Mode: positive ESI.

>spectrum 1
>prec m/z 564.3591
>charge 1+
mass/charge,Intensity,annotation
87.044,90,C4H7O2+
89.059,938,C4H9O2+
107.070,75,
131.070,41,C6H11O3+
133.086,999,C6H13O3+
175.096,25,C8H15O4+
177.112,212,C8H17O4+
221.138,24,C10H21O5+
Interpretation: Level 3: C24H50O13 | [M+NH4]+ | dodecaethylene glycol or isomer | OCCOCCOCCOCCOCCOCCOCCOCCOCCOCCOCCOCCO. (Organic oxygen compounds > Organooxygen compounds). RT 3.9 min.

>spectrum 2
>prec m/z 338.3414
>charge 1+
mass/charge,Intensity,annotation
83.085,283,C6H11+
95.085,210,C7H11+
97.101,369,C7H13+
111.117,252,C8H15+
114.091,234,C6H12NO+
135.117,227,C10H15+
149.132,229,C11H17+
303.304,448,C22H39+ (H2O + NH3 lost)
321.315,412,C22H41O+ (NH3 lost)
338.341,999,C22H44NO+ precursor
Interpretation: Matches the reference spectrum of FA 22:1 amide: C22H43NO, ion [M+H]+. (fatty acid amide). RT 11.5 min.

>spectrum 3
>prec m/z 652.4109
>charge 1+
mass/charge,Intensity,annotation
87.044,147,C4H7O2+
89.059,999,C4H9O2+
107.070,81,
117.090,22,C6H13O2+
131.070,48,C6H11O3+
133.086,914,C6H13O3+
175.097,39,
177.112,214,C8H17O4+
Interpretation: Level 3: C28H58O15 | [M+NH4]+ | HO-PEG14-OH or isomer | OCCOCCOCCOCCOCCOCCOCCOCCOCCOCCOCCOCCOCCOCCO. RT 4.3 min.

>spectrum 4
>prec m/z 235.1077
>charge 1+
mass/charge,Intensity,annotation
54.004,17,
54.984,16,
80.108,18,
109.080,27,
110.874,18,
111.053,178,
114.871,17,
151.039,483,C8H7O3+ (C4H8N2 lost)
235.105,999,C12H15N2O3+ precursor
Interpretation: Likely formula C12H14N2O3 ([M+H]+, ion C12H15N2O3+). RT 15.2 min.

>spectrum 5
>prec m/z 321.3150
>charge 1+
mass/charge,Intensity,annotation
69.070,122,C5H9+
81.069,132,C6H9+
83.085,229,C6H11+
95.085,207,C7H11+
97.101,269,C7H13+
109.101,201,C8H13+
111.116,167,C8H15+
149.132,109,C11H17+
303.304,288,C22H39+ (H2O lost)
321.314,999,C22H41O+ precursor
Interpretation: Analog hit: FA 18:1 | [M+H-H2O]+ | delta +56.0626 | +C4H8. That gives C22H41O+. Probably C4H8 more (longer chain); the site is not known. Treat the relationship as a lead only. Co-elutes with scan 2, which gives this ion as a fragment: possibly formed in the source. RT 11.6 min.

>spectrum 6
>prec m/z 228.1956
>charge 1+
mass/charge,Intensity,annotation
81.069,193,C6H9+
83.085,247,C6H11+
95.085,586,C7H11+
97.101,239,C7H13+
109.101,566,C8H13+
133.101,196,C10H13+ (C3H13NO2 lost)
175.148,999,C13H19+ (2 H2O + NH3 lost)
193.158,502,C13H21O+ (H2O + NH3 lost)
210.185,723,C13H24NO+ (H2O lost)
228.195,487,C13H26NO2+ precursor
Interpretation: Ion formula C13H26NO2+; adduct and structure open. Likely class: Fatty Acyls. RT 7.1 min.

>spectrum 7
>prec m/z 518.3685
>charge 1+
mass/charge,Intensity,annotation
117.054,21,
159.065,999,C7H11O4+
247.241,31,
265.252,101,C18H33O+
381.299,631,C23H41O4+
518.375,204,
Interpretation: Likely formula C27H48O8 ([M+NH4]+, ion C27H52NO8+). RT 10.8 min.
Chance of each structure for C27H48O8 [M+NH4]+: 2,3-diacetyloxypropyl 12-acetyloxyoctadecanoate, CCCCCCC(CCCCCCCCCCC(=O)OCC(COC(C)=O)OC(C)=O)OC(C)=O: 45% | 1,3-diacetyloxypropan-2-yl 12-acetyloxyoctadecanoate, CCCCCCC(CCCCCCCCCCC(=O)OC(COC(C)=O)COC(C)=O)OC(C)=O: 7% | CCCCCCCC(CCCCCCCCCC(=O)OCC(COC(C)=O)OC(C)=O)OC(C)=O: 6% | 2,3-diacetyloxypropyl 9-acetyloxyoctadecanoate, CCCCCCCCCC(CCCCCCCC(=O)OCC(COC(C)=O)OC(C)=O)OC(C)=O: 4% | 1,3-diacetyloxypropan-2-yl 10-acetyloxyoctadecanoate, CCCCCCCCC(CCCCCCCCC(=O)OC(COC(C)=O)COC(C)=O)OC(C)=O: 3% | something else: 35%

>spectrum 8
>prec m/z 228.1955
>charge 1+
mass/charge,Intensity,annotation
83.085,240,C6H11+
95.085,564,C7H11+
97.101,247,C7H13+
109.101,525,C8H13+
133.101,192,C10H13+ (C3H13NO2 lost)
175.148,999,C13H19+ (2 H2O + NH3 lost)
193.158,496,C13H21O+ (H2O + NH3 lost)
210.185,563,C13H24NO+ (H2O lost)
211.169,192,C13H23O2+ (NH3 lost)
228.196,407,C13H26NO2+ precursor
Interpretation: Ion formula C13H26NO2+; adduct and structure open. Likely class: Fatty Acyls. RT 10.8 min.

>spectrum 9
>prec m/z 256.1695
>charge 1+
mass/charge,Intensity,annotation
51.059,32,
61.910,27,
167.085,999,C13H11+ (C4H11NO lost)
176.207,31,
195.176,27,
199.854,28,
209.902,30,
218.087,28,
228.817,28,
245.197,27,
Interpretation: Ion formula C17H22NO+; adduct and structure open. Likely class: Benzene and substituted derivatives. RT 6.3 min.

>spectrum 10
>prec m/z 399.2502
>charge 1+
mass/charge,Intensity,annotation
55.055,42,
57.070,110,C4H9+
83.085,180,C6H11+
98.984,98,H4O4P+
101.096,302,C6H13O+
124.999,59,C2H6O4P+
143.010,236,C2H8O5P+
199.072,999,C6H16O5P+
243.099,42,C8H20O6P+
299.161,184,C12H28O6P+
Interpretation: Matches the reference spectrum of Tri(butoxyethyl)phosphate. Formula C18H39O7P, ion [M+H]+, structure CCCCOCCOP(=O)(OCCOCCCC)OCCOCCCC. Class: Organic phosphoric acids and derivatives. RT 9.6 min.

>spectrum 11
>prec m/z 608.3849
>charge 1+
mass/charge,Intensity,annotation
87.044,102,C4H7O2+
89.059,950,C4H9O2+
107.070,71,
117.090,21,C6H13O2+
131.070,55,
133.086,999,C6H13O3+
151.096,23,
175.097,32,
177.112,231,C8H17O4+
Interpretation: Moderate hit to HO-PEG13-OH, C(COCCO)OCCOCCOCCOCCOCCOCCOCCOCCOCCOCCOCCO; C26H54O14 as [M+NH4]+. The formula is firmer than the structure. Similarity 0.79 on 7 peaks. RT 4.1 min.

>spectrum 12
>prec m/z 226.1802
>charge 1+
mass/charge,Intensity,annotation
81.069,53,C6H9+
83.085,51,C6H11+
95.085,48,C7H11+
163.148,199,C12H19+ (CH5NO2 lost)
173.133,59,C13H17+ (2 H2O + NH3 lost)
180.175,367,C12H22N+ (CH2O2 lost)
181.158,98,C12H21O+ (CH3NO lost)
198.185,150,C12H24NO+ (CO lost)
208.169,63,C13H22NO+ (H2O lost)
226.180,999,C13H24NO2+ precursor
Interpretation: Ion formula C13H24NO2+; adduct and structure open. RT 6.4 min.

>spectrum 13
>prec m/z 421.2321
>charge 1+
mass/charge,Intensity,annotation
146.981,321,C2H5NaO4P+
203.044,93,C6H13NaO4P+
221.054,152,C6H15NaO5P+
321.143,756,C12H27NaO6P+
421.232,999,C18H39NaO7P+ precursor
Interpretation: Likely formula C18H39O7P ([M+Na]+, ion C18H39NaO7P+). Likely class: Organic phosphoric acids and derivatives. RT 9.6 min.
Chance of each structure for C18H39O7P [M+Na]+: Tri(butoxyethyl)phosphate, CCCCOCCOP(=O)(OCCOCCCC)OCCOCCCC: 17% | something else: 83%

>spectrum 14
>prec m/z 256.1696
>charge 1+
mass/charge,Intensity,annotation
57.908,29,
66.950,29,
68.988,25,
78.944,26,
79.046,25,
80.890,25,
142.828,30,
167.085,999,C13H11+ (C4H11NO lost)
232.054,29,
253.827,26,
Interpretation: Ion formula C17H22NO+; adduct and structure open. Likely class: Benzene and substituted derivatives. RT 6.3 min.

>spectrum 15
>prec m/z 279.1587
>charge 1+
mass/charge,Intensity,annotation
81.069,132,C6H9+
95.085,428,C7H11+
109.100,405,C8H13+
123.116,297,C9H15+
149.023,999,C8H5O3+
180.064,125,
223.111,319,
251.106,561,
261.090,288,
261.220,184,
Interpretation: Ion formula C16H23O4+; adduct and structure open. Likely class: Benzene and substituted derivatives. RT 9.8 min.

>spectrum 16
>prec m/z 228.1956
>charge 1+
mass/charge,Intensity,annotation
83.085,245,C6H11+
95.085,600,C7H11+
97.101,233,C7H13+
109.101,537,C8H13+
133.101,184,C10H13+ (C3H13NO2 lost)
175.148,999,C13H19+ (2 H2O + NH3 lost)
193.158,509,C13H21O+ (H2O + NH3 lost)
210.185,507,C13H24NO+ (H2O lost)
211.169,193,C13H23O2+ (NH3 lost)
228.196,384,C13H26NO2+ precursor
Interpretation: Ion formula C13H26NO2+; adduct and structure open. Likely class: Fatty Acyls. RT 10.7 min.

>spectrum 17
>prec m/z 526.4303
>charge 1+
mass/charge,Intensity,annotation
71.085,31,
85.101,33,
89.059,754,
107.070,66,C4H11O3+
133.085,999,
151.096,30,
177.112,257,
239.148,59,C10H23O6+
283.174,70,C12H27O7+
327.200,180,C14H31O8+
Interpretation: Likely formula C27H56O8 ([M+NH4]+, ion C27H60NO8+). Likely class: Organooxygen compounds. RT 10.4 min.
Chance of each structure for C27H56O8 [M+NH4]+: CCCCCCCCCCCCCOCCOCCOCCOCCOCCOCCOCCO: 19% | CCCCCCCCCCCC(C)OCCOCCOCCOCCOCCOCCOCCO (in silico): 10% | something else: 71%

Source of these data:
Acquired on: LTQ Orbitrap Elite
Method: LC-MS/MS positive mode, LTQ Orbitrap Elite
Run type: blank
Data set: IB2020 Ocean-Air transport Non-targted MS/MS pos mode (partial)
